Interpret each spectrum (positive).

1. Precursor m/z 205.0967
89.0389(8%) <C7H5+ (C4H8N2O2 lost)>
91.0523(23%)
103.0555(10%)
105.0691(5%) <C8H9+ (C3H4N2O2 lost)>
115.0540(99%) <C9H7+ (C2H6N2O2 lost)>
116.0504(7%)
117.0566(59%) <C8H7N+•>
118.0649(100%) <C8H8N+ (piece *c1c[nH]c2ccccc12)>
119.0702(15%)
130.0453(11%)
130.0656(46%) <C9H8N+ indolylmethyl (quinolinium)>
131.0742(13%)
132.0821(23%)
141.0574(6%)
142.0636(27%)
143.0724(83%) <C10H9N+•>
144.0770(41%)
145.0759(5%)
146.0601(24%) <C9H8NO+ (C2H5NO lost)>
147.0642(5%)
155.0633(5%)
159.0840(6%)
170.0624(7%)
188.0700(8%)
Identity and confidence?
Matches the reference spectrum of Tryptophan. Formula C11H12N2O2, ion [M+H]+, structure NC(Cc1c[nH]c2ccccc12)C(=O)O. RT = 2.3 min

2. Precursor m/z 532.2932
126.0219(56%) <C2H8NO3S+>
131.0848(8%) <C10H11+>
145.0995(11%)
147.1164(10%) <C11H15+>
157.1039(14%) <C9H17S+>
159.1165(14%) <C12H15+>
169.1031(7%)
183.1162(9%) <C14H15+>
185.1311(9%) <C14H17+>
197.1304(23%)
199.1473(21%) <C15H19+>
208.0635(24%) <C7H14NO4S+>
209.1308(22%)
211.1445(21%)
223.1472(8%) <C17H19+>
225.1260(9%) <C16H17O+>
225.1630(26%) <C17H21+>
227.1433(37%) <C16H19O+>
235.1472(14%) <C18H19+>
239.1789(8%) <C18H23+>
241.1579(8%) <C17H21O+>
253.1582(18%) <C18H21O+>
261.1622(9%) <C20H21+>
279.1723(8%) <C20H23O+>
291.2130(6%) <C19H31S+>
293.2240(8%)
317.2253(39%) <C24H29+>
318.2286(19%)
335.2359(100%) <C24H31O+ (C2H15NO7S lost)>
336.2370(21%)
337.2456(7%)
352.1630(7%)
353.2473(26%) <C24H33O2+ (C2H13NO6S lost)>
460.2493(37%) <C26H38NO4S+ (H8O4 lost)>
461.2576(12%)
478.2631(18%) <C26H40NO5S+ (3 H2O lost)>
What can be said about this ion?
C26H46NO8S+; most likely C26H45NO8S as [M+H]+. No structure assigned. Likely class: Steroids and steroid derivatives. RT = 3.9 min.
Candidates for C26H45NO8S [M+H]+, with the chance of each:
CC(CCC(=O)NCCS(=O)(=O)O)C1CCC2(O)C3C(O)CC4CC(O)CC(O)C4(C)C3CCC12C, p=0.04
CC(CCC(=O)NCCS(=O)(=O)O)C1CCC2C3C(O)C(O)C4CC(O)CCC4(C)C3CC(O)C12C (in silico), p=0.03
CC(CCC(=O)NCCS(=O)(=O)O)C1CCC2C3C(O)CC4CC(O)CC(O)C4(C)C3CC(O)C12C (in silico), p=0.03
other, p=0.90

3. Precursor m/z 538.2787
99.0398(3%)
126.0209(11%) <C2H8NO3S+>
148.0040(100%) <C2H7NNaO3S+>
149.9965(13%)
159.1154(3%)
161.1249(3%)
175.1436(4%)
185.1006(4%)
187.1075(3%)
190.1501(3%)
191.1423(3%)
202.0147(3%)
208.0763(3%)
213.1341(3%)
215.1826(3%)
307.2480(3%)
314.1432(3%)
317.2184(3%)
319.2459(4%)
337.2478(4%) <C22H34NaO+>
359.3533(4%)
393.2053(4%) <C20H34NaO4S+ (C6H11NO3 lost)>
393.2358(5%)
396.2541(4%)
411.2485(11%)
412.2512(3%)
414.2688(3%)
430.2786(4%)
483.2806(4%)
487.2685(4%)
502.2536(6%)
504.2556(3%)
518.2485(8%)
519.2433(6%)
532.1792(6%)
536.2597(6%)
Annotation?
The ion is C26H45NNaO7S+. Likely class: Steroids and steroid derivatives. RT = 4.4 min

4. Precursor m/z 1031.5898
462.2660(15%) <C26H40NO4S+>
463.2716(4%)
464.2708(1%)
480.2762(23%)
481.2807(6%)
482.2762(2%)
498.2866(51%)
499.2918(16%)
500.2902(5%)
516.2977(51%)
517.3019(14%)
518.3021(5%)
519.3013(1%)
1013.5814(4%) <C52H89N2O13S2+ (H2O lost)>
1014.5833(2%)
1015.5800(2%)
1031.5887(100%) <C52H91N2O14S2+ (precursor)>
What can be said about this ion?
The ion is C52H91N2O14S2+. RT = 4.6 min

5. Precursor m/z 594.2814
104.1041(4%)
109.1031(4%)
124.9856(3%)
131.0854(5%)
138.0579(3%)
147.1225(3%)
184.0734(4%)
199.1140(5%)
211.1482(4%)
258.0309(3%)
373.2288(4%) <C22H33N2OS+>
531.0358(4%)
540.2312(4%) <C27H32F2N7OS+ (C4H6 lost)>
555.2275(4%)
558.2568(5%) <C31H35FN6OS+•>
559.2776(5%)
576.2672(27%) <C31H36F2N7S+ (H2O lost)>
594.2798(100%) <C31H38F2N7OS+ (precursor)>
Annotation?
C31H38F2N7OS+ fits the precursor and fragments; [M+H]+ of C31H37F2N7OS. Structure not assigned. RT = 4.8 min

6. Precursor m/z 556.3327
107.0874(32%)
126.0223(39%) <C2H8NO3S+>
135.1177(24%)
143.0851(22%) <C11H11+>
145.1022(21%)
147.1174(31%) <C11H15+>
159.1183(37%)
161.1316(36%) <C12H17+>
175.1508(35%) <C10H23S+>
184.0740(28%)
187.1485(41%) <C14H19+>
197.1327(22%) <C15H17+>
199.1486(33%) <C15H19+>
201.1678(20%)
211.1479(38%) <C16H19+>
213.1646(29%)
225.1662(27%) <C14H25S+>
229.1625(21%) <C13H25OS+>
251.1802(41%)
253.1946(78%) <C19H25+>
257.1919(22%) <C15H29OS+>
267.2104(22%) <C20H27+>
269.1905(62%) <C19H25O+>
271.2056(21%) <C19H27O+>
349.2884(48%) <C26H37+>
350.2919(23%)
359.2774(23%)
367.3006(51%)
377.2853(100%) <C24H41OS+ (C5H9NO6 lost)>
378.2877(45%)
395.2965(72%) <C24H43O2S+ (C5H7NO5 lost)>
396.2982(36%)
502.3020(72%)
503.3018(28%) <C26H47O7S+ (C3H3N lost)>
520.3206(30%)
554.2478(55%)
What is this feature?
The ion is C29H50NO7S+. Likely class: Steroids and steroid derivatives. RT = 4.9 min

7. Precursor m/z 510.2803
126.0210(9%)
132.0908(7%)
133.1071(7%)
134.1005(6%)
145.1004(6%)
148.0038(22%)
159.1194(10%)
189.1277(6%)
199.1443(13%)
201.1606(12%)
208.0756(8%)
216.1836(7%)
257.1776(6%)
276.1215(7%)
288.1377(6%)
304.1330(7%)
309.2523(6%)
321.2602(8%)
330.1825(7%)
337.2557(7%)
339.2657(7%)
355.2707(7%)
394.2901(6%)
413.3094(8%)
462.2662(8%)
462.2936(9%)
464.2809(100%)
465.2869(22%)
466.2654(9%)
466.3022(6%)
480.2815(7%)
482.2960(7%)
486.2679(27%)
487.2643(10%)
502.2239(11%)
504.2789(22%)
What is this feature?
No confident match or formula. RT = 5.0 min

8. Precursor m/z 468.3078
86.0970(6%) <C5H12N+>
104.1069(22%) <C5H14NO+>
124.9998(16%) <C2H6O4P+>
184.0736(100%) <C5H15NO4P+>
185.0766(6%)
285.2436(6%)
What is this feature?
Fragments are those of a lysophosphatidylcholine. Mass fits LPC 14:0, C22H46NO7P, as [M+H]+. RT = 6.1 min

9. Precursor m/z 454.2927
95.0835(3%)
98.9825(3%)
109.1025(3%)
142.0255(3%)
155.0086(6%)
173.0197(7%) <C3H10O6P+>
198.0534(2%)
216.0576(3%)
239.2415(3%)
257.2386(2%)
257.2557(2%)
282.2795(27%) <C18H36NO+ (C3H9O6P lost)>
283.2789(8%)
313.2719(100%) <C19H37O3+ (C2H8NO4P lost)>
314.2752(27%)
Best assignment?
[M+H]+ of LPE 16:0, C21H44NO7P (rule-based lipid annotation). RT = 6.6 min

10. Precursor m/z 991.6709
184.0732(100%) <C5H15NO4P+>
185.0746(6%)
478.3305(3%)
496.3389(98%)
497.3442(25%)
498.3445(4%)
510.3502(2%)
518.3208(2%)
991.6779(17%) <C48H101N2O14P2+ (precursor)>
What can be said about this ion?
The ion is C48H101N2O14P2+. Likely class: Glycerophospholipids. RT = 6.6 min

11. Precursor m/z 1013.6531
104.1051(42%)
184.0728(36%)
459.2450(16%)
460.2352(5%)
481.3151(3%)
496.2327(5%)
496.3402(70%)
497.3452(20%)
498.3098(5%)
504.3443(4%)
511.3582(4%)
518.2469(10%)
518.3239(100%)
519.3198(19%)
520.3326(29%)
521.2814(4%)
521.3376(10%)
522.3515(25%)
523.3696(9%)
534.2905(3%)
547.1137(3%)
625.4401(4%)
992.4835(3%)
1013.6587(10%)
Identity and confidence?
The ion is C48H100N2NaO14P2+. Likely class: Glycerophospholipids. RT = 6.7 min

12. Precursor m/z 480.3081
83.0864(2%)
93.0699(3%)
95.0838(10%)
97.1012(7%) <C7H13+>
98.9840(9%) <H4O4P+>
107.0863(4%)
109.1009(7%) <C8H13+>
111.1164(2%)
121.1014(4%)
123.1169(4%)
124.0143(3%)
135.1160(7%) <C10H15+>
149.1320(4%) <C11H17+>
155.0108(11%) <C3H8O5P+>
247.2372(5%)
265.2509(7%) <C18H33O+>
308.2942(33%) <C20H38NO+ (C3H9O6P lost)>
309.2950(8%)
339.2882(100%) <C21H39O3+ (C2H8NO4P lost)>
340.2910(32%)
What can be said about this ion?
lysophosphatidylethanolamine; LPE 18:1; C23H46NO7P; [M+H]+. The chain is known only by its carbons and double bonds. RT = 6.7 min

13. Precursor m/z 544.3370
86.0988(3%)
104.1076(16%) <C5H14NO+>
105.1099(2%)
125.0009(6%)
135.1223(2%)
146.9818(35%) <C2H5NaO4P+>
173.0236(3%)
184.0727(100%)
185.0762(8%)
339.2354(3%)
339.2883(19%) <C21H39O3+>
340.2928(8%)
483.2451(4%)
485.2609(11%) <C23H43NaO7P+ (C3H9N lost)>
544.3326(6%) <C26H52NNaO7P+ (precursor)>
Annotation?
The ion is C26H52NNaO7P+. Likely class: Glycerophospholipids. RT = 6.8 min

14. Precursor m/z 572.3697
98.9833(3%)
104.1068(17%) <C5H14NO+>
105.1088(3%)
124.9989(6%) <C2H6O4P+>
127.0766(3%)
184.0732(100%) <C5H15NO4P+>
185.0744(12%)
339.1899(2%)
512.7341(3%)
554.3501(2%)
572.3702(7%) <C30H55NO7P+ (precursor)>
Best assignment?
lysophosphatidylcholine; LPC 22:4; C30H54NO7P; [M+H]+. RT = 6.9 min

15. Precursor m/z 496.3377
86.0916(7%)
98.9832(6%) <H4O4P+>
104.1077(15%)
105.1115(3%)
124.9992(9%) <C2H6O4P+>
131.0866(3%)
163.0065(4%)
184.0341(12%)
184.0725(100%) <C5H15NO4P+>
185.0435(4%)
185.0712(3%)
217.1703(3%)
244.9481(5%)
260.0481(4%)
297.1275(3%)
478.3310(3%)
Annotation?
lysophosphatidylcholine; LPC 16:0; C24H50NO7P; [M+H]+. RT = 7.2 min

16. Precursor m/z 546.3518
86.0955(12%) <C5H12N+>
104.1071(86%) <C5H14NO+>
105.1103(7%)
109.1008(3%) <C8H13+>
146.9810(37%) <C2H5NaO4P+>
176.9936(2%)
184.0753(7%)
216.9761(4%)
254.9890(2%)
334.9559(2%)
341.3035(27%) <C21H41O3+>
342.3098(6%)
443.2556(4%)
478.2262(2%)
487.1880(2%)
487.2787(100%) <C23H45NaO7P+ (C3H9N lost)>
488.2847(26%)
489.2844(3%)
506.3599(8%)
546.3522(11%) <C26H54NNaO7P+ (precursor)>
Best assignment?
LPC 18:0, C26H54NO7P, [M+Na]+ (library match). Branching and the place of the chain on the backbone are not determined. (lysophosphatidylcholine). RT = 7.4 min

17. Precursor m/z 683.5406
184.0721(23%) <C9H12O4+•>
351.2316(5%)
353.2670(100%)
354.2693(16%)
413.3097(3%)
Identity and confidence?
The ion is C38H76NaO8+. RT = 8.2 min

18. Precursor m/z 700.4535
86.0983(2%)
125.0001(3%)
146.9823(11%) <C2H5NaO4P+>
184.0733(100%)
185.0733(4%)
357.0868(2%)
517.3880(25%) <C32H53O5+ (C3H15NNaO4P lost)>
518.3893(9%)
641.3827(13%)
642.3817(4%)
643.3914(2%)
700.4481(9%) <C35H68NNaO9P+ (precursor)>
Which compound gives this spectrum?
The ion is C35H68NNaO9P+. Likely class: Glycerophospholipids. RT = 8.7 min

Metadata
Species: Mus musculus
Acquired on: maXis
Study design: Blood samples from antibiotic-treated mice were profiled by mass spectrometry.
Run details: material: blood; method: maXis qTOF
Title: Antibiotic Mice blood 2.11.19
Keywords: antibiotics
MassIVE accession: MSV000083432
